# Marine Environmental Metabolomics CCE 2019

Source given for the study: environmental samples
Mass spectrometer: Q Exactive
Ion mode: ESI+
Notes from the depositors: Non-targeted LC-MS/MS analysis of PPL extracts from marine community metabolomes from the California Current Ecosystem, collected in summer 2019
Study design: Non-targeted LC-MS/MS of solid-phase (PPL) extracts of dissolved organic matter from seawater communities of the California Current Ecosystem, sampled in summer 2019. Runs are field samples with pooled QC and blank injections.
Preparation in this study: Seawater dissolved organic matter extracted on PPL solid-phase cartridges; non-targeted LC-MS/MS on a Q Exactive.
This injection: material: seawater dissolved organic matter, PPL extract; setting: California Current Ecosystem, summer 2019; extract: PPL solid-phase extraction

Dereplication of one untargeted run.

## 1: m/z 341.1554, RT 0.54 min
++++ (50-100%): [162.0761 [C6H12NO4+ loss of C6H13NO5]]
+++ (15-50%): [84.0450 [C4H6NO+] 126.0552 [C6H8NO2+] 144.0656 [C6H10NO3+ loss of C6H15NO6] 180.0867 [C6H14NO5+ loss of C6H11NO4]]
++ (4-15%): [98.0603 [C5H8NO+] 219.9849 220.9812 221.9819 322.9362]
What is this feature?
Likely formula C12H24N2O9 ([M+H]+, ion C12H25N2O9+).

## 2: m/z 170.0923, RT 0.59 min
++++ (50-100%): [99.0446 [C5H7O2+ loss of C2H5N3] 110.0717 [C5H8N3+ loss of C2H4O2] 117.0549]
+++ (15-50%): [110.0607 [C6H8NO+ loss of CH4N2O] 128.0706 [C6H10NO2+ loss of CH2N2] 170.0928 [C7H12N3O2+ (precursor)]]
++ (4-15%): [82.0658 [C5H8N+ loss of C2H4N2O2] 124.0067 124.0762 152.0708]
Which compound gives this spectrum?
Likely formula C7H11N3O2 ([M+H]+, ion C7H12N3O2+).
Possible structures for C7H11N3O2 [M+H]+ (probability): Histidine methyl ester, COC(=O)C(N)Cc1c[nH]cn1 7% | CC(=O)OC(N)Cc1cnc[nH]1 (in silico) 5% | none of these 88%

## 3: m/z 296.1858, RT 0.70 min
++++ (50-100%): [296.1861 [C16H26NO4+ (precursor)]]
++ (4-15%): [97.0290 [C5H5O2+ loss of C11H21NO2] 103.0395 [C4H7O3+ loss of C12H19NO] 127.0393 [C6H7O3+ loss of C10H19NO] 187.0602 250.1440 [C14H20NO3+ loss of C2H6O] 264.1078]
+ (0-4%): [99.0445 [C5H7O2+ loss of C11H19NO2] 102.0554 [C4H8NO2+ loss of C12H18O2] 165.0914 [C10H13O2+ loss of C6H13NO2]]
What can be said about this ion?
The ion is C16H26NO4+.

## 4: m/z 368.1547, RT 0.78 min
++++ (50-100%): [126.0554 [C6H8NO2+] 138.0550 [C7H8NO2+] 204.0865 [C8H14NO5+ loss of C6H12O5]]
+++ (15-50%): [98.0606 [C5H8NO+] 144.0657 [C6H10NO3+] 168.0654 [C8H10NO3+] 174.1128 [C8H16NO3+ loss of C6H10O7] 186.0760 [C8H12NO4+ loss of C6H14O6]]
++ (4-15%): [111.0447 [C6H7O2+] 116.0711 [C5H10NO2+]]
Identity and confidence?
Likely formula C14H25NO10 ([M+H]+, ion C14H26NO10+).

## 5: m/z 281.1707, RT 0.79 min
++++ (50-100%): [126.0552 [C6H8NO2+ loss of C5H17NO4] 138.0551 [C7H8NO2+ loss of C4H17NO4] 186.0763 [C8H12NO4+ loss of C3H13NO2] 204.0868 [C8H14NO5+ loss of C3H11NO]]
+++ (15-50%): [144.0656 [C6H10NO3+ loss of C5H15NO3] 168.0658 [C8H10NO3+ loss of C3H15NO3] 236.1125]
++ (4-15%): [84.0450 [C4H6NO+ loss of C7H19NO5] 97.0287 [C5H5O2+ loss of C6H20N2O4] 98.0607 [C5H8NO+ loss of C6H17NO5]]
Annotation?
Likely formula C11H21NO6 ([M+NH4]+, ion C11H25N2O6+). Likely class: Organooxygen compounds.
Possible structures for C11H21NO6 [M+NH4]+ (probability): CC(=O)NC1C(OC(C)C)OC(CO)C(O)C1O 41% | CCCOC1OC(CO)C(O)C(O)C1NC(C)=O 26% | none of these 33%
